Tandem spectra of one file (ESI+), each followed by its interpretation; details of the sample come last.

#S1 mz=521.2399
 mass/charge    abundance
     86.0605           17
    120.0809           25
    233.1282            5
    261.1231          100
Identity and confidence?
Composition C28H33N4O6+; not identified further. Likely class: Carboxylic acids and derivatives. Confidence 1.00. It comes off at 3.3 min.
Fragment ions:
86.0605 C4H8NO+
120.0809 C8H10N+
233.1282 C13H17N2O2+
261.1231 C14H17N2O3+

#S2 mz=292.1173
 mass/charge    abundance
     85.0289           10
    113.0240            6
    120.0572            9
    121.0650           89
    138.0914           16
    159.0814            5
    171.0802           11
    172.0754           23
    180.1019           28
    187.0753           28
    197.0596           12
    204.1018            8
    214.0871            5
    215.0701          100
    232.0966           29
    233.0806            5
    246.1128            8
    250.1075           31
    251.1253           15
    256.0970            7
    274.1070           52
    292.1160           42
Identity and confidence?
Composition C15H18NO5+; not identified further. Confidence 0.94. It comes off at 3.6 min.
Fragment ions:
85.0289 C4H5O2+
113.0240 C5H5O3+
121.0650 C8H9O+
138.0914 C8H12NO+
159.0814 C11H11O+
171.0802 C12H11O+
172.0754 C11H10NO+
180.1019 C10H14NO2+
187.0753 C12H11O2+
197.0596 C13H9O2+ (C2H9NO3 lost)
204.1018 C12H14NO2+ (C3H4O3 lost)
214.0871 C13H12NO2+ (C2H6O3 lost)
215.0701 C13H11O3+ (C2H7NO2 lost)
232.0966 C13H14NO3+ (C2H4O2 lost)
233.0806 C13H13O4+ (C2H5NO lost)
246.1128 C14H16NO3+ (CH2O2 lost)
250.1075 C13H16NO4+ (C2H2O lost)
256.0970 C15H14NO3+ (2 H2O lost)
274.1070 C15H16NO4+ (H2O lost)
292.1160 C15H18NO5+ precursor

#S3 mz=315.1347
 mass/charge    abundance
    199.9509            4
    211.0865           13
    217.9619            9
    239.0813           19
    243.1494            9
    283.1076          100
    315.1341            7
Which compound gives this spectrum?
C17H19N2O4+; most likely C17H18N2O4 as [M+H]+. No structure assigned. Likely class: Harmala alkaloids. Confidence 0.96. It comes off at 3.2 min.
Fragment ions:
211.0865 C13H11N2O+
239.0813 C14H11N2O2+ (C3H8O2 lost)
243.1494 C15H19N2O+ (C2O3 lost)
283.1076 C16H15N2O3+ (CH4O lost)
315.1341 C17H19N2O4+ precursor
Ranked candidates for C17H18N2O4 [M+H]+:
COC(CC(=O)c1nccc2c1[nH]c1ccccc12)C(O)CO (in silico), p=0.18
other, p=0.82

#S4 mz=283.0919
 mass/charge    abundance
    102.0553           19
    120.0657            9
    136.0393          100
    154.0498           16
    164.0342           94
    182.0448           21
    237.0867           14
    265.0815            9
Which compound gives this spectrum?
Level 3: related to the [M+H]+ ion of methyl 2-[(3-formamido-2-hydroxybenzoyl)amino]-3-hydroxybutanoate, COC(=O)C(NC(=O)c1cccc(NC=O)c1O)C(C)O, with -CH2 (-14.0157 Da). Likely C12H14N2O6, observed as [M+H]+. The link is tentative. It comes off at 3.5 min.
Fragment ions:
102.0553 C4H8NO2+
120.0657 C4H10NO3+
136.0393 C7H6NO2+
154.0498 C7H8NO3+
164.0342 C8H6NO3+
182.0448 C8H8NO4+
237.0867 C11H13N2O4+ (CH2O2 lost)
265.0815 C12H13N2O5+ (H2O lost)

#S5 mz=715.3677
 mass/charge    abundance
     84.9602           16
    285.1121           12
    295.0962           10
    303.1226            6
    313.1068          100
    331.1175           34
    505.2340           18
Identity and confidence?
Unassigned. It comes off at 3.4 min.

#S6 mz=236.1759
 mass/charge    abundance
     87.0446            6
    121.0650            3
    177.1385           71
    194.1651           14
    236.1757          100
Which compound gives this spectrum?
Composition C13H22N3O+; not identified further. Confidence 0.99. It comes off at 3.6 min.
Fragment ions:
121.0650 C8H9O+
177.1385 C11H17N2+ (C2H5NO lost)
194.1651 C11H20N3+ (C2H2O lost)
236.1757 C13H22N3O+ precursor

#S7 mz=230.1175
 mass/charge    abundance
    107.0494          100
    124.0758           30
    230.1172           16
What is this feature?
Composition C14H16NO2+; not identified further. Confidence 1.00. It comes off at 3.2 min.
Fragment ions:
107.0494 C7H7O+
124.0758 C7H10NO+
230.1172 C14H16NO2+ precursor

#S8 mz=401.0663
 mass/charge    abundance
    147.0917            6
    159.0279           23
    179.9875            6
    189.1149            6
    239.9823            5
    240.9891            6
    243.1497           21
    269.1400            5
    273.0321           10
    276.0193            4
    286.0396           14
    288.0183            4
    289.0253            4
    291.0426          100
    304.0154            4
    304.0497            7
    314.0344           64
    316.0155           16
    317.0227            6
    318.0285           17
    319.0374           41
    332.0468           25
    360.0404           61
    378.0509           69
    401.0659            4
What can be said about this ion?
No annotation. It comes off at 3.2 min.

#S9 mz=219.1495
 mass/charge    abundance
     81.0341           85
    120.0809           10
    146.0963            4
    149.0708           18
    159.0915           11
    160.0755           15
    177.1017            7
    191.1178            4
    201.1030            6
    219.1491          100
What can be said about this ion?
C13H19N2O+; most likely C13H18N2O as [M+H]+. No structure assigned. Confidence 0.70. It comes off at 3.5 min.
Fragment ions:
81.0341 C5H5O+
120.0809 C8H10N+ (C5H9NO lost)
146.0963 C10H12N+ (C3H7NO lost)
149.0708 C8H9N2O+ (C5H10 lost)
159.0915 C10H11N2+ (C3H8O lost)
160.0755 C10H10NO+ (C3H9N lost)
177.1017 C10H13N2O+ (C3H6 lost)
191.1178 C11H15N2O+ (C2H4 lost)
219.1491 C13H19N2O+ precursor
Ranked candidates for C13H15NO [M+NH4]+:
N-(furan-2-ylmethyl)-2,6-dimethylaniline, Cc1cccc(C)c1NCc1ccco1, p=0.15
N-(furan-2-ylmethyl)-2-phenylethanamine, c1ccc(CCNCc2ccco2)cc1, p=0.04
N-(furan-2-ylmethyl)-N-methyl-1-phenylmethanamine, CN(Cc1ccccc1)Cc1ccco1, p=0.03
other, p=0.78

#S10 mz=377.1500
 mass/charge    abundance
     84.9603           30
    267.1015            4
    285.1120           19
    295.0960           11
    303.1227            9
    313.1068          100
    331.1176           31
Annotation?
No annotation. It comes off at 3.6 min.

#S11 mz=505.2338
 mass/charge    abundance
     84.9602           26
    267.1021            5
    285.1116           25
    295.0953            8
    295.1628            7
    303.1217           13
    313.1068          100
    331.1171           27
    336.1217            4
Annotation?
Not annotated. It comes off at 3.5 min.

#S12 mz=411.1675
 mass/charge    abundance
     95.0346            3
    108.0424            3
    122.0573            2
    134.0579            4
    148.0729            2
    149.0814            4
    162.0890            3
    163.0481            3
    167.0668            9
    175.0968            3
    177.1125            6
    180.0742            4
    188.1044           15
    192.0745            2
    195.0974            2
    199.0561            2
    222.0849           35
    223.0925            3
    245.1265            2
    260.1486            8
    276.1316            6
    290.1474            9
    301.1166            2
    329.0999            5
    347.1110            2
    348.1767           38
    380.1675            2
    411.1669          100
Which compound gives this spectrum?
No confident match or formula. It comes off at 3.3 min.

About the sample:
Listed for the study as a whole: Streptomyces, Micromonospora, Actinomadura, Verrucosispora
Acquired on: Q Exactive
Method: Q Exactive, C18, positive mode
Strain: PTE-036
Time: 7 days
Extract: ethyl acetate
Material: bacterial culture crude extract
Medium: medium A1
Study: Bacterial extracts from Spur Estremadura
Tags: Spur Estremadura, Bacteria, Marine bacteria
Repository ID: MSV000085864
